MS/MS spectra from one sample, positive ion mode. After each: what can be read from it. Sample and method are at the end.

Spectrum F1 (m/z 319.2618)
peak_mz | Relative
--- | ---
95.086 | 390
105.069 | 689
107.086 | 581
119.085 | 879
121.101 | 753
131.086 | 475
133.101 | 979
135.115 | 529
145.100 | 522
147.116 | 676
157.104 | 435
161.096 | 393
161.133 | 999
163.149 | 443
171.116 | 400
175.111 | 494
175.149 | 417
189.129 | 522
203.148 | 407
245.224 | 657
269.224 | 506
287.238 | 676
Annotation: Tentative: FA 20:4 methyl ester (C21H34O2, [M+H]+). Double-bond position and branching are not determined. Compound class: fatty acid ester. RT = 8.0 min.
Assigned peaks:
- 95.086 = C7H11+
- 105.069 = C8H9+
- 107.086 = C8H11+
- 119.085 = C9H11+
- 121.101 = C9H13+ (C12H22O2 lost)
- 131.086 = C10H11+ (C11H24O2 lost)
- 133.101 = C10H13+ (C11H22O2 lost)
- 135.115 = C10H15+ (C11H20O2 lost)
- 147.116 = C11H15+ (C10H20O2 lost)
- 161.096 = C11H13O+ (C10H22O lost)
- 161.133 = C12H17+ (C9H18O2 lost)
- 163.149 = C12H19+ (C9H16O2 lost)
- 171.116 = C13H15+ (C8H20O2 lost)
- 175.111 = C12H15O+ (C9H20O lost)
- 175.149 = C13H19+ (C8H16O2 lost)
- 245.224 = C18H29+ (C3H6O2 lost)
- 269.224 = C20H29+ (CH6O2 lost)
- 287.238 = C20H31O+ (CH4O lost)

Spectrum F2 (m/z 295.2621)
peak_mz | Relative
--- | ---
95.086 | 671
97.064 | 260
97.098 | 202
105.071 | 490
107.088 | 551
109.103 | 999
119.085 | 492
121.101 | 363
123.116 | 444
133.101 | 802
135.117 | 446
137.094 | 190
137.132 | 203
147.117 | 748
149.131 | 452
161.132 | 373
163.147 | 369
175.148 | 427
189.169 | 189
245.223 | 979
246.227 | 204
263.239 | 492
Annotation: The ion is C19H35O2+. RT = 8.0 min.
Assigned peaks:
- 95.086 = C7H11+
- 97.064 = C6H9O+ (C13H26O lost)
- 105.071 = C8H9+ (C11H26O2 lost)
- 109.103 = C8H13+ (C11H22O2 lost)
- 119.085 = C9H11+ (C10H24O2 lost)
- 121.101 = C9H13+ (C10H22O2 lost)
- 123.116 = C9H15+ (C10H20O2 lost)
- 133.101 = C10H13+ (C9H22O2 lost)
- 135.117 = C10H15+ (C9H20O2 lost)
- 137.132 = C10H17+ (C9H18O2 lost)
- 147.117 = C11H15+ (C8H20O2 lost)
- 149.131 = C11H17+ (C8H18O2 lost)
- 161.132 = C12H17+ (C7H18O2 lost)
- 163.147 = C12H19+ (C7H16O2 lost)
- 245.223 = C18H29+ (CH6O2 lost)
- 263.239 = C18H31O+ (CH4O lost)

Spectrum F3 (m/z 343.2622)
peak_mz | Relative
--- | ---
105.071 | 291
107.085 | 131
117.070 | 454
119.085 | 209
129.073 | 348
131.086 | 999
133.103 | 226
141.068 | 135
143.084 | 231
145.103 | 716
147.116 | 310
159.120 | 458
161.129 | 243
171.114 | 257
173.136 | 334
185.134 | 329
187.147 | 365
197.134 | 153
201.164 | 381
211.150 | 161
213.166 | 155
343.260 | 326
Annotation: The ion is C23H35O2+. RT = 7.0 min.
Assigned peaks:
- 105.071 = C8H9+
- 107.085 = C8H11+
- 117.070 = C9H9+
- 119.085 = C9H11+
- 131.086 = C10H11+
- 141.068 = C11H9+
- 143.084 = C11H11+
- 145.103 = C11H13+ (C12H22O2 lost)
- 147.116 = C11H15+ (C12H20O2 lost)
- 185.134 = C14H17+ (C9H18O2 lost)
- 187.147 = C14H19+ (C9H16O2 lost)
- 197.134 = C15H17+ (C8H18O2 lost)
- 201.164 = C15H21+ (C8H14O2 lost)
- 213.166 = C16H21+ (C7H14O2 lost)
- 343.260 = C23H35O2+ (precursor)

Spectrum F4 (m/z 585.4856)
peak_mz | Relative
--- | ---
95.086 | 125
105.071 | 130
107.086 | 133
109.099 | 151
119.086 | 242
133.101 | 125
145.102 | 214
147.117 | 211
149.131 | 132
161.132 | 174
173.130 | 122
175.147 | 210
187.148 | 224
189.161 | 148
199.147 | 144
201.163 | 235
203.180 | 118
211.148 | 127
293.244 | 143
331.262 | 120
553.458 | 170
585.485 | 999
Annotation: The ion is C38H65O4+. RT = 6.8 min.
Assigned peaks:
- 95.086 = C7H11+
- 105.071 = C8H9+
- 107.086 = C8H11+
- 119.086 = C9H11+
- 133.101 = C10H13+
- 145.102 = C11H13+
- 147.117 = C11H15+
- 149.131 = C11H17+
- 161.132 = C12H17+
- 173.130 = C13H17+
- 175.147 = C13H19+
- 187.148 = C14H19+
- 199.147 = C15H19+
- 201.163 = C15H21+
- 203.180 = C15H23+
- 211.148 = C16H19+
- 293.244 = C19H33O2+
- 331.262 = C22H35O2+
- 553.458 = C37H61O3+ (CH4O lost)
- 585.485 = C38H65O4+ (precursor)

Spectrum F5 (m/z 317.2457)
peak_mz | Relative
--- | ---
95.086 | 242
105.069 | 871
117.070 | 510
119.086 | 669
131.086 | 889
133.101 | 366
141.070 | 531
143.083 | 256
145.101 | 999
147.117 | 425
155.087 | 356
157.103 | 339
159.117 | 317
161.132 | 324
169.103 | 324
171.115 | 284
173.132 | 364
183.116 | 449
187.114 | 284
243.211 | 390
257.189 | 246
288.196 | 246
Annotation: The ion is C21H33O2+. RT = 6.8 min.
Assigned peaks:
- 95.086 = C7H11+
- 105.069 = C8H9+
- 117.070 = C9H9+
- 119.086 = C9H11+ (C12H22O2 lost)
- 131.086 = C10H11+ (C11H22O2 lost)
- 133.101 = C10H13+ (C11H20O2 lost)
- 141.070 = C11H9+ (C10H24O2 lost)
- 145.101 = C11H13+ (C10H20O2 lost)
- 147.117 = C11H15+ (C10H18O2 lost)
- 159.117 = C12H15+ (C9H18O2 lost)
- 161.132 = C12H17+ (C9H16O2 lost)
- 171.115 = C13H15+ (C8H18O2 lost)
- 173.132 = C13H17+ (C8H16O2 lost)
- 243.211 = C18H27+ (C3H6O2 lost)
- 257.189 = C18H25O+ (C3H8O lost)

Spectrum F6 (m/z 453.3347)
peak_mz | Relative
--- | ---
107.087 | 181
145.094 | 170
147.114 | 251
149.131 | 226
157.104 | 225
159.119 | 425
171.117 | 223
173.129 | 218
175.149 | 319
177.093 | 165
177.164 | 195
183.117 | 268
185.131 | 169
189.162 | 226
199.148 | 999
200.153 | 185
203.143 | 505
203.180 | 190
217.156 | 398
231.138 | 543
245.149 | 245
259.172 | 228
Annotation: The ion is C30H45O3+. RT = 7.4 min.
Assigned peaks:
- 107.087 = C8H11+
- 149.131 = C11H17+
- 171.117 = C13H15+
- 175.149 = C13H19+
- 177.164 = C13H21+
- 183.117 = C14H15+
- 185.131 = C14H17+
- 189.162 = C14H21+
- 199.148 = C15H19+
- 203.143 = C14H19O+
- 203.180 = C15H23+
- 217.156 = C15H21O+
- 231.138 = C15H19O2+
- 259.172 = C17H23O2+ (C13H22O lost)

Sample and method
Source given for the study: animalia
Mass spectrometer: maXis
Preparation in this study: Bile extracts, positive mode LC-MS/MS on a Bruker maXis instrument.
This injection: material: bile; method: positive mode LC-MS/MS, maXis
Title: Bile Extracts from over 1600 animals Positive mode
